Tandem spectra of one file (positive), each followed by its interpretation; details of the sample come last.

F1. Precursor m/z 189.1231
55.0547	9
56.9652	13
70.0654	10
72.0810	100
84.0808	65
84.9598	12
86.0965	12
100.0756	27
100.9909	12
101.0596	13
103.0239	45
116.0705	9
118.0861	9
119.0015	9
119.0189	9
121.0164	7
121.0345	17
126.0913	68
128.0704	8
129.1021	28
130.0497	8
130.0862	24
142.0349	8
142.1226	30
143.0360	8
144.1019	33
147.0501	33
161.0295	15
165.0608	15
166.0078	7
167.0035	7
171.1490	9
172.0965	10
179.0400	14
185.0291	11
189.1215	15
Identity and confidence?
Likely formula C8H16N2O3 ([M+H]+, ion C8H17N2O3+). tR 21 s.
Peak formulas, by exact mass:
- 189.1215 = precursor
- 172.0965 = C8H14NO3+
- 144.1019 = C7H14NO2+
- 130.0862 = C6H12NO2+
- 130.0497 = C5H8NO3+
- 129.1021 = C6H13N2O+
- 128.0704 = C6H10NO2+
- 126.0913 = C7H12NO+
- 118.0861 = C5H12NO2+
- 116.0705 = C5H10NO2+
- 101.0596 = C5H9O2+
- 100.0756 = C5H10NO+
- 86.0965 = C5H12N+
- 84.0808 = C5H10N+
- 72.0810 = C4H10N+
- 70.0654 = C4H8N+
- 55.0547 = C4H7+
Structure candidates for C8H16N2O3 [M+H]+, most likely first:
- N-alpha-acetyllysine, CC(=O)NC(CCCCN)C(=O)O: 0.12
- none of these: 0.88

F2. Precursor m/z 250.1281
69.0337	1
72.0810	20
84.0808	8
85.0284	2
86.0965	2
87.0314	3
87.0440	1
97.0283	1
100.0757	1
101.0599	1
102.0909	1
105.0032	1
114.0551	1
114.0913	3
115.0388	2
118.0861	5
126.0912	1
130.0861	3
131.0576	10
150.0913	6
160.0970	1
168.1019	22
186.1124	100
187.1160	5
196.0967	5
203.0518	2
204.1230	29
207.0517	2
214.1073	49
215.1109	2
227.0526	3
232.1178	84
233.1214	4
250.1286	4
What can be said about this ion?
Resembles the [M+H]+ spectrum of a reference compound (CC(C)CC(NC(C=O)C(O)C(O)C(O)CO)C(=O)O, m/z 294.1547); the precursor differs by -C2H4O. 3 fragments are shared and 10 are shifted. Formula C10H19NO6, [M+H]+. Treat the relationship as a lead only. tR 22 s.
Peak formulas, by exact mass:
- 250.1286 = precursor
- 232.1178 = C10H18NO5+
- 214.1073 = C10H16NO4+
- 204.1230 = C9H18NO4+
- 196.0967 = C10H14NO3+
- 186.1124 = C9H16NO3+
- 168.1019 = C9H14NO2+
- 150.0913 = C9H12NO+
- 130.0861 = C6H12NO2+
- 126.0912 = C7H12NO+
- 114.0913 = C6H12NO+
- 114.0551 = C5H8NO2+
- 102.0909 = C5H12NO+
- 97.0283 = C5H5O2+
- 86.0965 = C5H12N+
- 85.0284 = C4H5O2+
- 84.0808 = C5H10N+

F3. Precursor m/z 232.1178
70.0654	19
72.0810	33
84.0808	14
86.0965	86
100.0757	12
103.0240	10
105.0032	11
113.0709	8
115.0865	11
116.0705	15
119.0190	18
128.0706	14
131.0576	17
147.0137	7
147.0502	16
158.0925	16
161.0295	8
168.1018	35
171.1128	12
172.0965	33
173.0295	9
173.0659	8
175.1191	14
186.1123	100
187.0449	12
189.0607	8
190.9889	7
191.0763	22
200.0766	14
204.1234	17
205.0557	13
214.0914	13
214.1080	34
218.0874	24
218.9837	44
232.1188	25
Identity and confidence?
The ion is C10H18NO5+. tR 22 s.
Peak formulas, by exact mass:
- 232.1188 = precursor
- 214.1080 = C10H16NO4+
- 204.1234 = C9H18NO4+
- 186.1123 = C9H16NO3+
- 172.0965 = C8H14NO3+
- 168.1018 = C9H14NO2+
- 128.0706 = C6H10NO2+
- 116.0705 = C5H10NO2+
- 100.0757 = C5H10NO+
- 86.0965 = C5H12N+
- 84.0808 = C5H10N+
- 72.0810 = C4H10N+
- 70.0654 = C4H8N+

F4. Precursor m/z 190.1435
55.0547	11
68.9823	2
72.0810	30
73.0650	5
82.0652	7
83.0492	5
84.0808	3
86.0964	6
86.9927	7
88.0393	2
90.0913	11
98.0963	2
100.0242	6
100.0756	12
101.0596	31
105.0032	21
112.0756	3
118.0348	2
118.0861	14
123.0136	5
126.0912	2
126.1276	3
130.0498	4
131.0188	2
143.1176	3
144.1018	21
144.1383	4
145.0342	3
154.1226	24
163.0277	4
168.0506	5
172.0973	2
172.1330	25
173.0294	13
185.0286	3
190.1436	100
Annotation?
Likely formula C9H19NO3 ([M+H]+, ion C9H20NO3+). tR 23 s.
Peak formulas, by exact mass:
- 190.1436 = precursor
- 172.1330 = C9H18NO2+
- 154.1226 = C9H16NO+
- 144.1383 = C8H18NO+
- 144.1018 = C7H14NO2+
- 126.1276 = C8H16N+
- 126.0912 = C7H12NO+
- 118.0861 = C5H12NO2+
- 112.0756 = C6H10NO+
- 101.0596 = C5H9O2+
- 100.0756 = C5H10NO+
- 98.0963 = C6H12N+
- 90.0913 = C4H12NO+
- 88.0393 = C3H6NO2+
- 86.0964 = C5H12N+
- 84.0808 = C5H10N+
- 83.0492 = C5H7O+
- 82.0652 = C5H8N+
- 73.0650 = C4H9O+
- 72.0810 = C4H10N+
- 55.0547 = C4H7+
Structure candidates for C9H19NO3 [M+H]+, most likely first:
- CC(O)C(C)NCCCCC(=O)O (in silico): 0.08
- 5-(4-hydroxybutylamino)pentanoic acid, O=C(O)CCCCNCCCCO: 0.07
- none of these: 0.85

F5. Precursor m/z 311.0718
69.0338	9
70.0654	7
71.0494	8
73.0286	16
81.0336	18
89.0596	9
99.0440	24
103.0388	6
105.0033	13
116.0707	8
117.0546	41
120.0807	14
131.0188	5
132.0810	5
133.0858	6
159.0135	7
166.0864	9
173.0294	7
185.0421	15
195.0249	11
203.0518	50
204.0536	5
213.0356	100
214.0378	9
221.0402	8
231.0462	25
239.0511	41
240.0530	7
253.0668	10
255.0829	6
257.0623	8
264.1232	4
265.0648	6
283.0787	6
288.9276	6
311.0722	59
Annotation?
Ion C9H15N2O10+; neutral C9H14N2O10, RDBE 4; structure open. tR 28 s.
Peak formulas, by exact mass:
- 311.0722 = precursor
- 283.0787 = C8H15N2O9+
- 257.0623 = C6H13N2O9+
- 255.0829 = C7H15N2O8+
- 253.0668 = C7H13N2O8+
- 239.0511 = C6H11N2O8+
- 231.0462 = C4H11N2O9+
- 221.0402 = C6H9N2O7+
- 213.0356 = C4H9N2O8+
- 203.0518 = C3H11N2O8+
- 195.0249 = C4H7N2O7+
- 173.0294 = C3H9O8+
- 159.0135 = C2H7O8+
- 117.0546 = C5H9O3+
- 116.0707 = C5H10NO2+
- 103.0388 = C4H7O3+
- 99.0440 = C5H7O2+
- 89.0596 = C4H9O2+
- 81.0336 = C5H5O+
- 73.0286 = C3H5O2+
- 71.0494 = C4H7O+
- 70.0654 = C4H8N+
- 69.0338 = C4H5O+

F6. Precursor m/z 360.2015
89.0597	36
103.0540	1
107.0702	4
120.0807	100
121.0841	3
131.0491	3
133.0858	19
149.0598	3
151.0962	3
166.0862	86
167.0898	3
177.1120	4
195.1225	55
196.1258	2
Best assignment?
Formula only (level 4): ion C17H30NO7+; adduct uncertain. tR 28 s.
Peak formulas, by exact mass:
- 195.1225 = C8H19O5+
- 166.0862 = C9H12NO2+
- 107.0702 = C4H11O3+
- 89.0597 = C4H9O2+

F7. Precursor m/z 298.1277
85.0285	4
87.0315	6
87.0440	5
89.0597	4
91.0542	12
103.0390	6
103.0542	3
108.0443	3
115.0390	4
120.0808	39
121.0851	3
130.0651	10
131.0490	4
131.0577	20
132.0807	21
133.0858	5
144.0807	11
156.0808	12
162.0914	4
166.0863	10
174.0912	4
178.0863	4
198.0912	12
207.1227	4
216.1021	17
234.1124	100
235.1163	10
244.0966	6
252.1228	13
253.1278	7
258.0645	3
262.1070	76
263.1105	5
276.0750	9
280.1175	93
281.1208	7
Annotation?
Level 3: related to the [M+H]+ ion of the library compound, O=CC(NC(Cc1ccccc1)C(=O)O)C(O)C(O)C(O)CO, with -CH2O (-30.0106 Da). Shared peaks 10, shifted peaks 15. That gives C14H19NO6 ([M+H]+). The link is tentative. tR 33 s.
Peak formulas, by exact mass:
- 280.1175 = C14H18NO5+
- 262.1070 = C14H16NO4+
- 252.1228 = C13H18NO4+
- 244.0966 = C14H14NO3+
- 234.1124 = C13H16NO3+
- 216.1021 = C13H14NO2+
- 198.0912 = C13H12NO+
- 178.0863 = C10H12NO2+
- 174.0912 = C11H12NO+
- 166.0863 = C9H12NO2+
- 162.0914 = C10H12NO+
- 156.0808 = C11H10N+
- 144.0807 = C10H10N+
- 132.0807 = C9H10N+
- 131.0490 = C9H7O+
- 130.0651 = C9H8N+
- 120.0808 = C8H10N+
- 103.0542 = C8H7+
- 91.0542 = C7H7+
- 87.0440 = C4H7O2+
- 85.0285 = C4H5O2+

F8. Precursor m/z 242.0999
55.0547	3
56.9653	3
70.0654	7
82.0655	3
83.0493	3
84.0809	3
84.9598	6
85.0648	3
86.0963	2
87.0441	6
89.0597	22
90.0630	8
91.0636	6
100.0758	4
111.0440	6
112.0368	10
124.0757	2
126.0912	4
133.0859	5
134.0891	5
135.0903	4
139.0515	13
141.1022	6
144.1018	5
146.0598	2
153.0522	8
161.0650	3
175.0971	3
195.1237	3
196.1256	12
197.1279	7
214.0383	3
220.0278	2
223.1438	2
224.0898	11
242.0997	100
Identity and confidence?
Likely formula C9H17NO5 ([M+Na]+, ion C9H17NNaO5+). tR 34 s.
Peak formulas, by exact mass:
- 242.0997 = precursor
- 224.0898 = C9H15NNaO4+
- 175.0971 = C8H15O4+
- 153.0522 = C6H10NaO3+
- 146.0598 = C9H8NO+
- 144.1018 = C7H14NO2+
- 126.0912 = C7H12NO+
- 124.0757 = C7H10NO+
- 112.0368 = C3H7NNaO2+
- 111.0440 = C6H7O2+
- 100.0758 = C5H10NO+
- 89.0597 = C4H9O2+
- 87.0441 = C4H7O2+
- 86.0963 = C5H12N+
- 85.0648 = C5H9O+
- 84.0809 = C5H10N+
- 83.0493 = C5H7O+
- 82.0655 = C5H8N+
- 70.0654 = C4H8N+
- 55.0547 = C4H7+
Structure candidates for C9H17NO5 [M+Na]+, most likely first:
- pantothenic acid, CC(C)(CO)C(O)C(=O)NCCC(=O)O: 0.28
- none of these: 0.72

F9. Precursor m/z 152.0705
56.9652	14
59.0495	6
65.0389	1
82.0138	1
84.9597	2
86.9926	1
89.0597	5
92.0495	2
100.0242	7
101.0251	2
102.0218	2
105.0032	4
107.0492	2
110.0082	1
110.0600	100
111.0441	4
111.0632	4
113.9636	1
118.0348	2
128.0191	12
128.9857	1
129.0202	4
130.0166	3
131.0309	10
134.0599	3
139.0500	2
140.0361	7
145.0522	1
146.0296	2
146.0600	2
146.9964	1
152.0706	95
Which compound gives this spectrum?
Acetaminophen, CC(=O)Nc1ccc(O)cc1; C8H9NO2, [M+H]+. No standard was run. Class: Phenols. tR 34 s.
Peak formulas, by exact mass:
- 152.0706 = precursor
- 110.0600 = C6H8NO+
- 59.0495 = C3H7O+
Structure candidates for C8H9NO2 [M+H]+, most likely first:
- Acetaminophen, CC(=O)Nc1ccc(O)cc1: 0.91
- none of these: 0.09

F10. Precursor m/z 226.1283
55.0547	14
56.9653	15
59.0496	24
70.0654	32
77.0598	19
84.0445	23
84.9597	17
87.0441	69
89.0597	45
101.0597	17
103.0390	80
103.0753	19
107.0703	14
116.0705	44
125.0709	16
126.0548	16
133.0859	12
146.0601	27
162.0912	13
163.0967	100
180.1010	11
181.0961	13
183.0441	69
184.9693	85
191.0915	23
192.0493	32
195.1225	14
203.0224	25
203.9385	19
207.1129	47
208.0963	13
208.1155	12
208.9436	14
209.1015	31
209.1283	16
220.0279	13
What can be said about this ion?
The ion is C8H20NO6+. tR 34 s.
Peak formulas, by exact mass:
- 209.1015 = C8H17O6+
- 191.0915 = C8H15O5+
- 163.0967 = C7H15O4+
- 107.0703 = C4H11O3+
- 103.0753 = C5H11O2+
- 103.0390 = C4H7O3+
- 101.0597 = C5H9O2+
- 89.0597 = C4H9O2+
- 87.0441 = C4H7O2+
- 77.0598 = C3H9O2+
- 59.0496 = C3H7O+
- 55.0547 = C4H7+

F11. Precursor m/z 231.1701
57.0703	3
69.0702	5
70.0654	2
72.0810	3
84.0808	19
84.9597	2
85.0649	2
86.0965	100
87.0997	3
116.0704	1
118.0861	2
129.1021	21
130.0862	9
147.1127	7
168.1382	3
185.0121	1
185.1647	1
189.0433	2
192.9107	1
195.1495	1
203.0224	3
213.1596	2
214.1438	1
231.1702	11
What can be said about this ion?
Likely formula C11H22N2O3 ([M+H]+, ion C11H23N2O3+). Class: Carboxylic acids and derivatives. tR 37 s.
Peak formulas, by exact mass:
- 231.1702 = precursor
- 147.1127 = C6H15N2O2+
- 130.0862 = C6H12NO2+
- 129.1021 = C6H13N2O+
- 86.0965 = C5H12N+
- 84.0808 = C5H10N+
- 69.0702 = C5H9+

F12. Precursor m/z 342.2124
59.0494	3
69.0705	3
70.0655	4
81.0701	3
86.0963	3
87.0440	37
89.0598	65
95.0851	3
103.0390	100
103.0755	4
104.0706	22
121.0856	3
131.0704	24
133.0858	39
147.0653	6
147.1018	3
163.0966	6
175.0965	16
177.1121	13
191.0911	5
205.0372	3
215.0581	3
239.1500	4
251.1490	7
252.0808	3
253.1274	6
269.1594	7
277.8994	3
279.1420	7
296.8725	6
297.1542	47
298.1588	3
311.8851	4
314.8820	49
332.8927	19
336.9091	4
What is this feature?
The ion is C14H32NO8+. tR 52 s.
Peak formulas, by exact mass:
- 297.1542 = C12H25O8+
- 269.1594 = C11H25O7+
- 253.1274 = C10H21O7+
- 251.1490 = C11H23O6+
- 239.1500 = C10H23O6+
- 177.1121 = C8H17O4+
- 175.0965 = C8H15O4+
- 163.0966 = C7H15O4+
- 147.0653 = C6H11O4+
- 131.0704 = C6H11O3+
- 103.0755 = C5H11O2+
- 103.0390 = C4H7O3+
- 89.0598 = C4H9O2+
- 87.0440 = C4H7O2+

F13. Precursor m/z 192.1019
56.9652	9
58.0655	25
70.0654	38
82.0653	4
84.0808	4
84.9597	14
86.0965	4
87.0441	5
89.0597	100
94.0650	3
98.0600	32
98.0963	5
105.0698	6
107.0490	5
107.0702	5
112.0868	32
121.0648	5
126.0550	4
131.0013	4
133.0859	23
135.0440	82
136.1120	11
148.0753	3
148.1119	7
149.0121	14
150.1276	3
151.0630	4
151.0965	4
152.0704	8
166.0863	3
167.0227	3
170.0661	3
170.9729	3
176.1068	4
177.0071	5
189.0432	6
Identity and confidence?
The ion is C11H14NO2+. tR 55 s.
Peak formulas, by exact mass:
- 152.0704 = C8H10NO2+
- 148.1119 = C10H14N+
- 136.1120 = C9H14N+
- 135.0440 = C8H7O2+
- 126.0550 = C6H8NO2+
- 121.0648 = C8H9O+
- 107.0490 = C7H7O+
- 105.0698 = C8H9+
- 98.0600 = C5H8NO+
- 87.0441 = C4H7O2+
- 82.0653 = C5H8N+
- 70.0654 = C4H8N+
- 58.0655 = C3H8N+

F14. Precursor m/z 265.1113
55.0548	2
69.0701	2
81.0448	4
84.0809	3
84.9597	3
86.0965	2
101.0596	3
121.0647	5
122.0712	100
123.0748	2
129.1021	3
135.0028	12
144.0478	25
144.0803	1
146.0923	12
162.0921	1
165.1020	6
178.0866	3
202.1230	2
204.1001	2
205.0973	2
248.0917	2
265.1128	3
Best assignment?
The ion is C12H17N4OS+. tR 61 s.
Peak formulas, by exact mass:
- 265.1128 = precursor
- 165.1020 = C9H13N2O+
- 144.0478 = C6H10NOS+
- 122.0712 = C6H8N3+
- 121.0647 = C8H9O+
- 81.0448 = C4H5N2+

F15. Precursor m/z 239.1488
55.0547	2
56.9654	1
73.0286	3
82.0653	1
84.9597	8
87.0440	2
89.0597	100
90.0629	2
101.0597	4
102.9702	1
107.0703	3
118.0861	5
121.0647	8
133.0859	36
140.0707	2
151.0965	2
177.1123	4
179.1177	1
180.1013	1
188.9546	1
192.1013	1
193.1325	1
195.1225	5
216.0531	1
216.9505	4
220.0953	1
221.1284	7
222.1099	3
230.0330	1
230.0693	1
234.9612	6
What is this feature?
The ion is C10H23O6+. tR 61 s.
Peak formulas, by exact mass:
- 195.1225 = C8H19O5+
- 121.0647 = C8H9O+
- 101.0597 = C5H9O2+
- 89.0597 = C4H9O2+

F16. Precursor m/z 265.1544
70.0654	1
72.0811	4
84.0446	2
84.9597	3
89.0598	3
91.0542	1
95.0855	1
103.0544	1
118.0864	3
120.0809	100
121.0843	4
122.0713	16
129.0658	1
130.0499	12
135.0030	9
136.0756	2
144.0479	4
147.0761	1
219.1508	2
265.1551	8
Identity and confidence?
C14H20N2O3, [M+H]+: Phenylalanylvaline or an isomer (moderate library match). CC(C)C(NC(=O)C(N)Cc1ccccc1)C(=O)O. tR 86 s.
Peak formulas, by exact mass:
- 265.1551 = precursor
- 120.0809 = C8H10N+
- 118.0864 = C5H12NO2+
- 103.0544 = C8H7+
- 72.0811 = C4H10N+

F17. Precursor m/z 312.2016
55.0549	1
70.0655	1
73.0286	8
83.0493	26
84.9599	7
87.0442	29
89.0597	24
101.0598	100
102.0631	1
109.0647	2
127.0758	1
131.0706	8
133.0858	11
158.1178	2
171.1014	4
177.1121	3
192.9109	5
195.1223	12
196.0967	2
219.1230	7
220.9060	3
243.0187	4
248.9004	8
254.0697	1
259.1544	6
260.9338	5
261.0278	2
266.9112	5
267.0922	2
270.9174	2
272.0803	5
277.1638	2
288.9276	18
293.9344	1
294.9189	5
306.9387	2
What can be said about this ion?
Likely formula C13H26O7 ([M+NH4]+, ion C13H30NO7+). tR 110 s.
Peak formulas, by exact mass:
- 259.1544 = C13H23O5+
- 219.1230 = C10H19O5+
- 195.1223 = C8H19O5+
- 131.0706 = C6H11O3+
- 101.0598 = C5H9O2+
- 89.0597 = C4H9O2+
- 87.0442 = C4H7O2+
- 83.0493 = C5H7O+
- 73.0286 = C3H5O2+
Structure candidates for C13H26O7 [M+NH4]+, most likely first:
- CC(=O)COCCOCCOCCOCCOCCO: 0.23
- none of these: 0.77

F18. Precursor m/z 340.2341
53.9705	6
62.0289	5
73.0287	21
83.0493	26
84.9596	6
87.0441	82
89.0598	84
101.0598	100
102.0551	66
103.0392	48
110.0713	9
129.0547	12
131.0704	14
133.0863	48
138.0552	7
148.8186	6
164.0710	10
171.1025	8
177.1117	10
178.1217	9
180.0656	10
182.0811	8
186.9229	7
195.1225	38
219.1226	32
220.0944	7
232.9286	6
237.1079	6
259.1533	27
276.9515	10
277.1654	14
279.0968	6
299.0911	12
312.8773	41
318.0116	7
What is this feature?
The ion is C15H34NO7+. tR 112 s.
Peak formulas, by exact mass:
- 277.1654 = C13H25O6+
- 259.1533 = C13H23O5+
- 195.1225 = C8H19O5+
- 182.0811 = C9H12NO3+
- 177.1117 = C8H17O4+
- 171.1025 = C9H15O3+
- 164.0710 = C9H10NO2+
- 131.0704 = C6H11O3+
- 129.0547 = C6H9O3+
- 103.0392 = C4H7O3+
- 101.0598 = C5H9O2+
- 89.0598 = C4H9O2+
- 87.0441 = C4H7O2+
- 83.0493 = C5H7O+
- 73.0287 = C3H5O2+

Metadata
Species: Homo sapiens
Instrument: Q Exactive
Study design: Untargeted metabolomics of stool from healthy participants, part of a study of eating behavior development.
Method: C18 RP-UHPLC, Q Exactive, positive mode
Clinical group: healthy
Material: stool
Extract: ethanol-water (9:1)
Study: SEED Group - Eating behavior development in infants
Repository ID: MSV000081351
